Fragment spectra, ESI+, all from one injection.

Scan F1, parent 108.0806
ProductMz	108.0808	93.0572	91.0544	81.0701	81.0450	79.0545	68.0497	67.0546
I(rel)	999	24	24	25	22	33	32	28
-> Peaks explained: 81.0701 C6H9+, 79.0545 C6H7+, 68.0497 C4H6N+, 67.0546 C5H7+. Composition C7H10N+; not identified further. Estimated probability 1.00. Elutes at 9.3 min.

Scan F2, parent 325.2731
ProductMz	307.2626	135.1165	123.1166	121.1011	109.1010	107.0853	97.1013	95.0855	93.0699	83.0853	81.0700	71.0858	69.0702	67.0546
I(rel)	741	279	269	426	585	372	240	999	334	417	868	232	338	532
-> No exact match. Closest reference: FA 16:1 ([M+H-H2O]+ 237.2213), shifted by +88.0524 (+C4H8O2). 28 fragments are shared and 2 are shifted. That gives C20H37O3+. The scaffold is a hypothesis. Elutes at 6.2 min.

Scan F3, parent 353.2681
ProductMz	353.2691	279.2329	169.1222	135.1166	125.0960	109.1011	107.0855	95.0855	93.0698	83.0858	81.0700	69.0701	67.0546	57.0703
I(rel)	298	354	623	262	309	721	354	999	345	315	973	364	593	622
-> Fragments: 169.1222 C10H17O2+, 109.1011 C8H13+, 95.0855 C7H11+, 81.0700 C6H9+, 67.0546 C5H7+, 57.0703 C4H9+. Composition C21H37O4+; not identified further. Estimated probability 1.00. Elutes at 6.4 min.

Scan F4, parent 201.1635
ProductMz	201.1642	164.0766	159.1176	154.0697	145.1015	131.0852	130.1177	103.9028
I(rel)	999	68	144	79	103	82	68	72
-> Composition C15H21+; not identified further. Estimated probability 0.99. Elutes at 8.7 min.

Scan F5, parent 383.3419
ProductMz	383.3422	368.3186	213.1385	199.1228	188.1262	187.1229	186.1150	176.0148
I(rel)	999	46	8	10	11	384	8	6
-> Composition C26H43N2+; not identified further. Estimated probability 1.00. Elutes at 9.1 min.

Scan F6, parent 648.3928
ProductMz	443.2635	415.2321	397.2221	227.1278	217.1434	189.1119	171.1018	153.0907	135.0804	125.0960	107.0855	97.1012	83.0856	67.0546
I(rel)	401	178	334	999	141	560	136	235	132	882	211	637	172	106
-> Fragments: 227.1278 C12H19O4+, 125.0960 C8H13O+. Likely formula C32H54O12 ([M+NH4]+, ion C32H58NO12+). Estimated probability 0.91. Elutes at 6.4 min.

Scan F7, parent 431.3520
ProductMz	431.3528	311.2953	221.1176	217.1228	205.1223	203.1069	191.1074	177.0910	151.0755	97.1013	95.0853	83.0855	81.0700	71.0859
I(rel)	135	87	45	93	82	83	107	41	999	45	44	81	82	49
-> Fragment formulas: 191.1074 C12H15O2+, 151.0755 C9H11O2+. Composition C28H47O3+; not identified further. Likely class: Prenol lipids. Estimated probability 1.00. Elutes at 7.3 min.

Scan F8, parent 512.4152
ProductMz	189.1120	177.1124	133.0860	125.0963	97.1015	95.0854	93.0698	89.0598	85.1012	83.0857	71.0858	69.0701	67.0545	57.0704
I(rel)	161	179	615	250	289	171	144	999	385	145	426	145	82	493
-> Fragment formulas: 133.0860 C6H13O3+, 89.0598 C4H9O2+. Likely formula C26H54O8 ([M+NH4]+, ion C26H58NO8+). Likely class: Organooxygen compounds. Estimated probability 0.94. Elutes at 6.7 min.
Structure candidates for C26H54O8 [M+NH4]+, most likely first: Dodecylheptaglycol, CCCCCCCCCCCCOCCOCCOCCOCCOCCOCCOCCO 53%; other 47%

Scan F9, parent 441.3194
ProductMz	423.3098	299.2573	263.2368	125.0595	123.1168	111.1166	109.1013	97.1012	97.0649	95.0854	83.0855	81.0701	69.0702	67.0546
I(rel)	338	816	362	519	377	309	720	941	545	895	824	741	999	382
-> Tentative composition C25H45O6+. Estimated probability 0.56. Elutes at 7.2 min.

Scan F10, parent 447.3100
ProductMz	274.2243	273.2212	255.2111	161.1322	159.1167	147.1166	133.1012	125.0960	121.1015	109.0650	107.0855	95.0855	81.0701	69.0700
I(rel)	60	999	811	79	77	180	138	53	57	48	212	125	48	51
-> Composition C27H43O5+; not identified further. Estimated probability 1.00. Elutes at 6.6 min.

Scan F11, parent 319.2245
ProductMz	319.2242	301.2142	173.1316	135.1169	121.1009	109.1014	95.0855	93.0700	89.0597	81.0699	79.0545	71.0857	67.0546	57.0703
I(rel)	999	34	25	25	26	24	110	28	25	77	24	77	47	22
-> Composition C18H32NaO3+; not identified further. Another ion of the same compound would help confirm this. Estimated probability 0.93. Elutes at 6.7 min.

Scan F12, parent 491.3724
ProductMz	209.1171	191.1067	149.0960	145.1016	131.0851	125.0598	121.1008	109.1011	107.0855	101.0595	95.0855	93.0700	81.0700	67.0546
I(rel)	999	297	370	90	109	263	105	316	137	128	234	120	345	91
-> Composition C30H51O5+; not identified further. Estimated probability 1.00. Elutes at 7.6 min.

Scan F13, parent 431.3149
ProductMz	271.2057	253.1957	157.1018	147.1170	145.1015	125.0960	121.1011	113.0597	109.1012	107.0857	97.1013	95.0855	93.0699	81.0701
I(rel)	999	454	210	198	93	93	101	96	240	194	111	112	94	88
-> Assigned ions: 271.2057 C19H27O+, 253.1957 C19H25+, 109.1012 C8H13+. Composition C27H43O4+; not identified further. Likely class: Steroids and steroid derivatives. Estimated probability 1.00. Elutes at 6.5 min.

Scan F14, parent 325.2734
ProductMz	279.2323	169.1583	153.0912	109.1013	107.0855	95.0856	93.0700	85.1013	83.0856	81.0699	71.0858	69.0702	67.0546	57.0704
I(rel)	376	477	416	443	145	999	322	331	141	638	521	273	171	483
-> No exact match. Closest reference: 8-hydroxy-8-(3-octyloxiran-2-yl)octanoic acid, CCCCCCCCC1OC1C(O)CCCCCCC(=O)O ([M+H-H2O]+ 297.2424), shifted by +28.0313 (+C2H4). 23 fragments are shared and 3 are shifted. Ion formula C20H37O3+. The link is tentative. Elutes at 7.3 min.

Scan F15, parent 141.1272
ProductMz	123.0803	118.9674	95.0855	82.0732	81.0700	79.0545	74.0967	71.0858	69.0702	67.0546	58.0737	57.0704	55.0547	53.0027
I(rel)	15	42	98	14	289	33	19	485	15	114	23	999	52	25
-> Peaks explained: 71.0858 C5H11+, 57.0704 C4H9+. Composition C9H17O+; not identified further. Estimated probability 1.00. Elutes at 7.2 min.

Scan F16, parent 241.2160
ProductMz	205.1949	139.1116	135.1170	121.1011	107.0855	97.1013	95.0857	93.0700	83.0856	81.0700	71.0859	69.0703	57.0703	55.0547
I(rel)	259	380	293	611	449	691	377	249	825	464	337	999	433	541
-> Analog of FA 14:1; mass difference +14.0157, +CH2. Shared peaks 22, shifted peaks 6. Ion C15H29O2+, neutral C15H28O2. Probably one more CH2 (methylated form or homolog); the site is not known. Elutes at 7.0 min.

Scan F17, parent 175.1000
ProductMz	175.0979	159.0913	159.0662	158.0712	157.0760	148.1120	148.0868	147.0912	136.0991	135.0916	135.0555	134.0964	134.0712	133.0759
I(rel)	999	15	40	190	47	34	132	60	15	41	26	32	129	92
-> Composition C9H11N4+; not identified further. Estimated probability 0.91. Elutes at 11.8 min.

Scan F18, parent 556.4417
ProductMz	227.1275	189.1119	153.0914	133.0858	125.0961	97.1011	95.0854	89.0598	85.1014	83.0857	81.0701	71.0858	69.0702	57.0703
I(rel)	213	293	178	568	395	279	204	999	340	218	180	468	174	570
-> Peaks explained: 133.0858 C6H13O3+, 89.0598 C4H9O2+, 57.0703 C4H9+. Likely formula C28H58O9 ([M+NH4]+, ion C28H62NO9+). Likely class: Organooxygen compounds. Estimated probability 0.93. Elutes at 6.7 min.
Structure candidates for C28H58O9 [M+NH4]+, most likely first: Octaethylene glycol monododecyl ether, CCCCCCCCCCCCOCCOCCOCCOCCOCCOCCOCCOCCO 47%; CCCCCCOCCOCCOCCOCCOCCOCCOCCOCCOCCCCCC 3%; other 50%

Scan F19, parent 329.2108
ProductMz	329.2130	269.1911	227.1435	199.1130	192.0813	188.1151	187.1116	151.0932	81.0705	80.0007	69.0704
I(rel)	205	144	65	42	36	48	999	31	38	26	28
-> Assigned ions: 227.1435 C16H19O+, 187.1116 C13H15O+. Likely formula C21H28O3 ([M+H]+, ion C21H29O3+). Likely class: Prenol lipids. Estimated probability 0.97. Elutes at 7.1 min.
Structure candidates for C21H28O3 [M+H]+, most likely first: methyl 7-oxodehydroabietate, COC(=O)C1(C)CCCC2(C)c3ccc(C(C)C)cc3C(=O)CC12 49%; COC(=O)C1(C)CCCC2(C)c3cc(O)c(C(C)C)cc3C=CC12 14%; C=C(C)c1cc(O)cc2c1CCC1C(C)(C(=O)OC)CCCC21C 6%; other 31%

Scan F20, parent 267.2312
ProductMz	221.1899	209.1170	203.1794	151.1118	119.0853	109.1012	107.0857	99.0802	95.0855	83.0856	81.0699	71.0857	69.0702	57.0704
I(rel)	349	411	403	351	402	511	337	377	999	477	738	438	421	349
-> Composition C17H31O2+; not identified further. Estimated probability 0.99. Elutes at 6.3 min.

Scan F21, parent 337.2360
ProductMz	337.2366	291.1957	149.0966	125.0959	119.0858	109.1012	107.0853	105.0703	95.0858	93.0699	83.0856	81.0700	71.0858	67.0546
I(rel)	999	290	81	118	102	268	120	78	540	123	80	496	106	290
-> Fragments: 95.0858 C7H11+, 81.0700 C6H9+. Composition C20H33O4+; not identified further. Estimated probability 0.98. Elutes at 6.8 min.

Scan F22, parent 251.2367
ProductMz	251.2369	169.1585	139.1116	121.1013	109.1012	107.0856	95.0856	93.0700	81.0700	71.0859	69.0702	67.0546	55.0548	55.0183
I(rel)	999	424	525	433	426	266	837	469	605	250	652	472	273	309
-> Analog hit: FA 18:1 | [M+H-H2O]+ | delta -14.0157 | -CH2. (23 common, 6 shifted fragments) That gives C17H31O+. The link is tentative. Elutes at 6.8 min.

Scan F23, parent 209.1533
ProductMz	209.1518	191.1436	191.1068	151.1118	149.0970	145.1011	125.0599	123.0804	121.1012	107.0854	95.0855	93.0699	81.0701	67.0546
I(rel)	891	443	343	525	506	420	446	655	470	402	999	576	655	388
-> No annotation. Elutes at 6.4 min.

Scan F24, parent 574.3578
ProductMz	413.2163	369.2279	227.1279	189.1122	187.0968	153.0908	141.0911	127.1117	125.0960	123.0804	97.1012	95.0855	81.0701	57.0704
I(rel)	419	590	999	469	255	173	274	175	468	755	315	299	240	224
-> Composition C29H52NO10+; not identified further. Estimated probability 0.99. Elutes at 6.7 min.

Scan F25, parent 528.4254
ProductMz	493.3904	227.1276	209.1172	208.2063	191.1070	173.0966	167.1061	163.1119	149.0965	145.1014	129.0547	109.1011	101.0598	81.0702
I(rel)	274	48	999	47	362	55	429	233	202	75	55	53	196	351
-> Peaks explained: 493.3904 C30H53O5+, 209.1172 C12H17O3+, 191.1070 C12H15O2+, 167.1061 C10H15O2+, 163.1119 C11H15O+, 81.0702 C6H9+. Composition C30H58NO6+; not identified further. Estimated probability 0.98. Elutes at 9.2 min.

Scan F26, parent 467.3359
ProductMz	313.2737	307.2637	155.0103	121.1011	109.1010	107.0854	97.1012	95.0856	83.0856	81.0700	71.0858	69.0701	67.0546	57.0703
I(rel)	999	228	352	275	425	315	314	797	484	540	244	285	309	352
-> Fragment formulas: 313.2737 C19H37O3+, 95.0856 C7H11+. Composition C27H47O6+; not identified further. Likely class: Fatty Acyls. Estimated probability 0.97. Elutes at 6.5 min.

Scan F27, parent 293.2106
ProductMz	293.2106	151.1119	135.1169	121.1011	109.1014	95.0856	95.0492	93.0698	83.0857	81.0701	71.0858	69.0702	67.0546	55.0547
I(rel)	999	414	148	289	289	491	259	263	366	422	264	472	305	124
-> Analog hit: FA 18:2;O | [M+H-H2O]+ | delta +13.9793 | +O -H2. (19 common, 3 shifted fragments) That gives C18H29O3+. The formula is firmer than the structure. Elutes at 7.7 min.

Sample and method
Organism: Homo sapiens
Acquired on: Q Exactive
Study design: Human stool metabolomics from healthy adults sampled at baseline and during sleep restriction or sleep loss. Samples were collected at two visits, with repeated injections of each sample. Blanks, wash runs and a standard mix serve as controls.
Extract: ethanol-water (9:1)
Method: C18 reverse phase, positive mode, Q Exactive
Material: stool
Treatment: sleep restriction/sleep loss
Time: visit 2
Data set: ONR Primary - Stool
